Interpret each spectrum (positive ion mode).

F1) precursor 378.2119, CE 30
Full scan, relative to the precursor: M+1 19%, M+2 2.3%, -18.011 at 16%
strong (>30%): 99.044 [C5H7O2+] 97.065 [C6H9O+] 113.059 [C6H9O2+] 57.033 [C3H5O+] 115.075 [C6H11O2+] 88.112 [C5H14N+] 101.059 [C5H9O2+] 123.080 [C8H11O+] 111.080 [C7H11O+] 71.049 [C4H7O+] 55.054 [C4H7+] 131.070 [C6H11O3+] 85.065 [C5H9O+]
medium (5-30%): 141.091 [C8H13O2+] 59.049 [C3H7O+] 142.099 95.085 [C7H11+] 74.096 [C4H12N+] 73.065 [C4H9O+] 83.049 [C5H7O+] 121.101 [C9H13+] 87.044 [C4H7O2+] 89.060 [C4H9O2+] 69.070 [C5H9+] 99.080 [C6H11O+] 137.096 [C9H13O+] 55.018 [C3H3O+] 69.033 [C4H5O+] 75.044 [C3H7O2+] 59.060 109.065 [C7H9O+] 378.216 67.054 [C5H7+] 60.081 [C3H10N+] 85.028 [C4H5O2+] 81.070 [C6H9+]
-> Ion formula probably C17H32NO8+. (p = 0.57). It comes off at 0.6 min.

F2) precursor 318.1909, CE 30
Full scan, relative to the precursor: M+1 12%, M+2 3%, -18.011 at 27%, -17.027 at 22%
strong (>30%): 99.044 [C5H7O2+] 97.065 [C6H9O+] 115.075 [C6H11O2+] 101.060 [C5H9O2+] 157.086 [C8H13O3+] 69.070 [C5H9+] 88.112
medium (5-30%): 123.080 [C8H11O+] 113.059 [C6H9O2+] 141.091 [C8H13O2+] 169.086 [C9H13O3+] 111.080 [C7H11O+] 109.064 [C7H9O+] 272.247 191.011 78.952
-> Ion formula probably C15H28NO6+. (p = 0.87). It comes off at 0.6 min.

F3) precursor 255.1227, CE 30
strong (>30%): 168.077 [C9H12O3+•] 111.043 [C6H7O2+] 237.184 214.082 123.081 [C8H11O+] 195.139 109.101 [C8H13+] 167.106 [C10H15O2+ (C3H4O3 lost)] 219.101 [C13H15O3+ (2 H2O lost)] 121.101 [C9H13+] 123.117 [C9H15+]
-> Ion formula C13H19O5+; adduct and structure open. This ion alone may not settle the call. (p = 0.95). It comes off at 0.6 min.

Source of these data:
Acquired on: Thermo Orbitrap ID-X Tribrid
Method: positive mode lipidomics, C18
Run type: pooled QC
Sample: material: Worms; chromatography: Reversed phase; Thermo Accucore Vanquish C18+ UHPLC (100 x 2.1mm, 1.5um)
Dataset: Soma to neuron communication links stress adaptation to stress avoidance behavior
